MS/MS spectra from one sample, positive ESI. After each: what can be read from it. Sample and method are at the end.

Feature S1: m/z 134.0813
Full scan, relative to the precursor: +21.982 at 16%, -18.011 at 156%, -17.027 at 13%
56.0497	434	C3H6N+
66.0065	183
74.0601	999	C3H8NO+
116.0709	367	C5H10NO2+
Assignment: Likely formula C5H11NO3 ([M+H]+, ion C5H12NO3+). Observed at 272 s. Energy setting: 30.
Ranked candidates for C5H11NO3 [M+H]+: methyl (2S)-2-amino-4-hydroxybutanoate, COC(=O)C(N)CCO (in silico), p=0.13; methyl (2S,3S)-2-amino-3-hydroxybutanoate, COC(=O)C(N)C(C)O, p=0.05; none of these, p=0.82

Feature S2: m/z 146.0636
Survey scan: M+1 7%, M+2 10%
55.0546	821	C4H7+
61.0109	705	C2H5S+
65.0059	287	CH5OS+
75.0262	97	C3H7S+
81.0337	146	C5H5O+
82.0651	671	C5H8N+
84.0449	76	C4H6NO+
86.0601	62	C4H8NO+
87.0265	598	C4H7S+
98.0602	429	C5H8NO+
100.0759	66	C5H10NO+
101.0420	609	C5H9S+
121.9665	81
122.9704	75
129.0372	95	C6H9OS+
139.8304	59
146.0634	999	C6H12NOS+ precursor
Assignment: Composition C6H12NOS+; not identified further. Observed at 272 s. Energy setting: 30.

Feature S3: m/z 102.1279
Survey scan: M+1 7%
56.0498	15
58.0655	73	C3H8N+
72.0808	28	C4H10N+
74.0965	185	C4H12N+
102.1278	999	C6H16N+ precursor
Assignment: Likely formula C6H15N ([M+H]+, ion C6H16N+). Observed at 272 s. Energy setting: 30.
Ranked candidates for C6H15N [M+H]+: Triethylamine, CCN(CC)CC, p=0.45; none of these, p=0.55

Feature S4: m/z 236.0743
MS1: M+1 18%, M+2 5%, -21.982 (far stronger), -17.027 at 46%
115.0755	349	C6H11O2+
141.0007	267	C6H5O2S+
164.9186	61
199.2283	57
219.0481	999	C12H11O2S+
Assignment: Composition C12H14NO2S+; not identified further. Observed at 273 s. Energy setting: 30.

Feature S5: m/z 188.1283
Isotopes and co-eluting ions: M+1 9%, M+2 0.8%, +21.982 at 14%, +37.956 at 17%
55.0546	41	C4H7+
67.0545	32
79.0543	60	C6H7+
83.0856	108	C6H11+
93.0700	29
97.1013	208	C7H13+
107.0856	242	C8H11+
109.1012	34
124.1122	140	C8H14N+
125.0962	241	C8H13O+
135.0804	206	C9H11O+
142.1228	214	C8H16NO+
152.1071	47	C9H14NO+
153.0911	180	C9H13O2+
170.1177	999	C9H16NO2+
171.1021	25
Assignment: Likely formula C9H17NO3 ([M+H]+, ion C9H18NO3+). Observed at 273 s. Energy setting: 30.
Ranked candidates for C9H17NO3 [M+H]+: 9-amino-9-oxononanoic acid, NC(=O)CCCCCCCC(=O)O, p=0.35; 8-amino-7-oxononanoic acid, CC(N)C(=O)CCCCCC(=O)O, p=0.07; 8-amino-2-methyl-8-oxooctanoic acid, CC(CCCCCC(N)=O)C(=O)O, p=0.05; none of these, p=0.53

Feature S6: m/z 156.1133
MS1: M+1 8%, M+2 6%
69.0701	28
83.0855	67	C6H11+
84.0809	141	C5H10N+
111.0917	999	C6H11N2+
112.0757	62	C6H10NO+
128.1071	32
139.0756	38
156.1135	174	C7H14N3O+ precursor
Assignment: Likely formula C7H13N3O ([M+H]+, ion C7H14N3O+). Likely class: Carboxylic acids and derivatives. Observed at 273 s. Energy setting: 30.

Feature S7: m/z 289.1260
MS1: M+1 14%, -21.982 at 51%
69.0700	7	C5H9+
95.0124	13	C5H3O2+
112.0752	8
113.0230	12	C5H5O3+
141.0184	13	C6H5O4+
172.0755	11
201.9899	6
257.1071	11
289.1259	999	C11H22NaO7+ precursor
Assignment: Likely formula C11H22O7 ([M+Na]+, ion C11H22NaO7+). This ion alone may not settle the call. Observed at 274 s. Energy setting: 30.

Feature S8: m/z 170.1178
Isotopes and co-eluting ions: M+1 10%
55.0182	57	C3H3O+
55.0546	312	C4H7+
57.0703	120	C4H9+
58.0653	35
67.0544	240	C5H7+
69.0336	94	C4H5O+
69.0700	52	C5H9+
72.0444	30
79.0544	250	C6H7+
81.0699	107	C6H9+
83.0856	650	C6H11+
86.0602	129	C4H8NO+
93.0701	179	C7H9+
97.1013	959	C7H13+
100.0759	62	C5H10NO+
100.1122	106	C6H14N+
107.0856	832	C8H11+
109.1015	128	C8H13+
111.0804	43	C7H11O+
117.0696	39
124.1122	397	C8H14N+
125.0963	999	C8H13O+
135.0806	473	C9H11O+
142.1228	421	C8H16NO+
152.0708	45
152.1069	76	C9H14NO+
153.0910	232	C9H13O2+
170.1174	847	C9H16NO2+ precursor
Assignment: Composition C9H16NO2+; not identified further. Observed at 274 s. Energy setting: 30.

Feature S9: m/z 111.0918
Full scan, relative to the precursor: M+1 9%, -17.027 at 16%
54.9450	8
68.0498	12	C4H6N+
70.0654	93	C4H8N+
82.0527	54
83.0603	77	C4H7N2+
96.0682	44
111.0918	999	C6H11N2+ precursor
Assignment: Composition C6H11N2+; not identified further. Observed at 274 s. Energy setting: 30.

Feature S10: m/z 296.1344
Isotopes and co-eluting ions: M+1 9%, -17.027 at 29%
71.0493	188	C4H7O+
99.0442	442	C5H7O2+
117.0548	999	C5H9O3+
212.8089	99
Assignment: Composition C11H22NO8+; not identified further. Observed at 274 s. Energy setting: 30.

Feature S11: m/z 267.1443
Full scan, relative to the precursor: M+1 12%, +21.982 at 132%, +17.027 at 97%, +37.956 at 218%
61.0288	32
69.0336	49	C4H5O+
69.0701	224	C5H9+
85.0285	641	C4H5O2+
87.0806	999	C5H11O+
97.0282	47	C5H5O2+
99.0439	34
109.0283	35
127.0391	152	C6H7O3+
145.0496	134	C6H9O4+
158.9804	33
171.7976	33
224.0000	31
Assignment: Likely formula C11H22O7 ([M+H]+, ion C11H23O7+). Likely class: Fatty Acyls. Observed at 275 s. Energy setting: 30.
Ranked candidates for C11H22O7 [M+H]+: 2-(hydroxymethyl)-6-(4-hydroxypentoxy)oxane-3,4,5-triol, CC(O)CCCOC1OC(CO)C(O)C(O)C1O, p=0.15; CC(CCO)COC1OC(CO)C(O)C(O)C1O (in silico), p=0.03; none of these, p=0.82

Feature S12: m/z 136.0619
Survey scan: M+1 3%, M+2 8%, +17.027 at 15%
78.9205	5
94.0397	5	C4H4N3+
119.0352	22	C5H3N4+
136.0618	999	C5H6N5+ precursor
Assignment: Composition C5H6N5+; not identified further. Observed at 275 s. Energy setting: 30.

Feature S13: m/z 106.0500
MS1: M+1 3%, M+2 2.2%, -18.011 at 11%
60.0447	999	C2H6NO+
64.9275	729
88.0394	152	C3H6NO2+
106.0502	24	C3H8NO3+ precursor
Assignment: Likely formula C3H7NO3 ([M+H]+, ion C3H8NO3+). Observed at 275 s. Energy setting: 30.
Ranked candidates for C3H7NO3 [M+H]+: SERINE, NC(CO)C(=O)O, p=0.41; none of these, p=0.59

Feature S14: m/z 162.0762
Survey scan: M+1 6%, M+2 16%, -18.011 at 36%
55.0545	38
62.0603	93	C2H8NO+
98.0602	199	C5H8NO+
101.0237	94	C4H5O3+
106.0652	49
126.0551	999	C6H8NO2+
134.0602	442
144.0657	648	C6H10NO3+
162.0766	64	C6H12NO4+ precursor
Assignment: Likely formula C6H11NO4 ([M+H]+, ion C6H12NO4+). Observed at 275 s. Energy setting: 30.
Ranked candidates for C6H11NO4 [M+H]+: 4-(2-aminoethoxy)-4-oxobutanoic acid, NCCOC(=O)CCC(=O)O, p=0.10; 4-(2-hydroxyethylamino)-4-oxobutanoic acid, O=C(O)CCC(=O)NCCO, p=0.07; none of these, p=0.83

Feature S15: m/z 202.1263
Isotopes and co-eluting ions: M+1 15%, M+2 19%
52.0198	12
58.0656	18	C3H8N+
65.0059	81	CH5OS+
70.0652	13
72.0810	20	C4H10N+
79.0543	58	C6H7+
81.0698	45	C6H9+
82.0652	52	C5H8N+
93.0698	153	C7H9+
95.0856	28	C7H11+
96.0805	52	C6H10N+
109.1216	12
114.9561	47
121.1017	79	C9H13+
132.9670	26
138.1278	408	C9H16N+
139.0758	62
160.8250	11
167.0707	26
178.9597	50
182.9118	12
184.0966	12
196.9717	13
202.1262	999	C10H20NOS+ precursor
Assignment: 9-methanesulfinylnonanenitrile, C[S+]([O-])CCCCCCCCC#N or a close isomer (C10H19NOS, [M+H]+). Likely class: Sulfoxides. Observed at 275 s. Energy setting: 30.
Ranked candidates for C10H19NOS [M+H]+: 9-methanesulfinylnonanenitrile, C[S+]([O-])CCCCCCCCC#N, p=0.47; none of these, p=0.53

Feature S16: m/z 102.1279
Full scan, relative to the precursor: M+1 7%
56.0498	12
58.0655	74	C3H8N+
72.0809	35	C4H10N+
74.0965	176	C4H12N+
102.1278	999	C6H16N+ precursor
Assignment: Likely formula C6H15N ([M+H]+, ion C6H16N+). Likely class: Organonitrogen compounds. Observed at 276 s. Energy setting: 30.
Ranked candidates for C6H15N [M+H]+: Triethylamine, CCN(CC)CC, p=0.45; none of these, p=0.55

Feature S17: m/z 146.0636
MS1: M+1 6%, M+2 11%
55.0547	582	C4H7+
61.0111	766	C2H5S+
65.0057	151	CH5OS+
75.0264	138	C3H7S+
81.0332	120	C5H5O+
82.0650	543	C5H8N+
84.0443	108	C4H6NO+
87.0262	530	C4H7S+
98.0600	516	C5H8NO+
101.0421	660	C5H9S+
121.9661	84
146.0630	999	C6H12NOS+ precursor
Assignment: Composition C6H12NOS+; not identified further. Observed at 276 s. Energy setting: 30.

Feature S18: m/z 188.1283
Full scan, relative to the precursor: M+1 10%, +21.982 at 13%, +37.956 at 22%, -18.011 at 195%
55.0547	29
67.0544	42	C5H7+
69.0334	27
79.0543	73	C6H7+
83.0857	99	C6H11+
93.0701	26
97.1013	197	C7H13+
107.0856	229	C8H11+
124.1123	155	C8H14N+
125.0963	275	C8H13O+
135.0806	178	C9H11O+
142.1229	220	C8H16NO+
152.1071	51	C9H14NO+
153.0911	180	C9H13O2+
170.1177	999	C9H16NO2+
171.1017	26
Assignment: Likely formula C9H17NO3 ([M+H]+, ion C9H18NO3+). Observed at 276 s. Energy setting: 30.
Ranked candidates for C9H17NO3 [M+H]+: 9-amino-9-oxononanoic acid, NC(=O)CCCCCCCC(=O)O, p=0.35; 8-amino-7-oxononanoic acid, CC(N)C(=O)CCCCCC(=O)O, p=0.07; 8-amino-2-methyl-8-oxooctanoic acid, CC(CCCCCC(N)=O)C(=O)O, p=0.05; none of these, p=0.53

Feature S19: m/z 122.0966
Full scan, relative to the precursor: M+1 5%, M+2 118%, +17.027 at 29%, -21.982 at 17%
56.0472	6
59.0048	7
79.0545	10	C6H7+
81.0704	5	C6H9+
107.0730	7	C7H9N+•
122.0966	999	C8H12N+ precursor
Assignment: Composition C8H12N+; not identified further. Observed at 276 s. Energy setting: 30.

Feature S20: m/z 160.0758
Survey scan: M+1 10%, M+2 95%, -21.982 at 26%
53.0390	212	C4H5+
61.0108	58
65.0056	48
67.0544	95	C5H7+
69.0702	89
77.0386	82	C6H5+
79.0541	46	C6H7+
95.0493	846	C6H7O+
96.0809	296
97.0556	20
105.0449	342
114.0914	18
115.0580	45
117.0574	281	C8H7N+•
125.0598	27
128.0495	219	C9H6N+
129.0572	84
132.0804	23
142.0856	25
142.9961	597
145.0524	780	C9H7NO+•
146.0602	107	C9H8NO+
160.0762	999	C10H10NO+ precursor
Assignment: Composition C10H10NO+; not identified further. Observed at 276 s. Energy setting: 30.

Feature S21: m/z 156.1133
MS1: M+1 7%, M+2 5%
69.0701	22
83.0856	68	C6H11+
84.0809	145	C5H10N+
111.0918	999	C6H11N2+
112.0759	59	C6H10NO+
128.1073	28
139.0757	29
156.1136	175	C7H14N3O+ precursor
Assignment: Likely formula C7H13N3O ([M+H]+, ion C7H14N3O+). Observed at 277 s. Energy setting: 30.

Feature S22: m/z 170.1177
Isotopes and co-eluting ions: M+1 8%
55.0181	48	C3H3O+
55.0546	295	C4H7+
57.0702	100	C4H9+
67.0544	234	C5H7+
69.0337	92	C4H5O+
69.0700	60	C5H9+
72.0444	29
79.0543	269	C6H7+
81.0700	91	C6H9+
83.0492	33
83.0856	664	C6H11+
86.0601	125	C4H8NO+
93.0700	195	C7H9+
97.1013	999	C7H13+
100.0758	74	C5H10NO+
100.1122	105	C6H14N+
107.0856	814	C8H11+
109.1013	106	C8H13+
111.0805	35
117.0699	41	C9H9+
124.1123	422	C8H14N+
125.0963	947	C8H13O+
135.0806	446	C9H11O+
142.1227	430	C8H16NO+
152.0708	36
152.1067	107	C9H14NO+
153.0911	243	C9H13O2+
170.1176	843	C9H16NO2+ precursor
Assignment: Composition C9H16NO2+; not identified further. Observed at 277 s. Energy setting: 30.

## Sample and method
Sample origin: Arabidopsis thaliana
Acquired on: Thermo Q Exactive HF hybrid Orbitrap
This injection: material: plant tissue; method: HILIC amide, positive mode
Dataset: Arabidopsis Nit1 knockout metabolomics
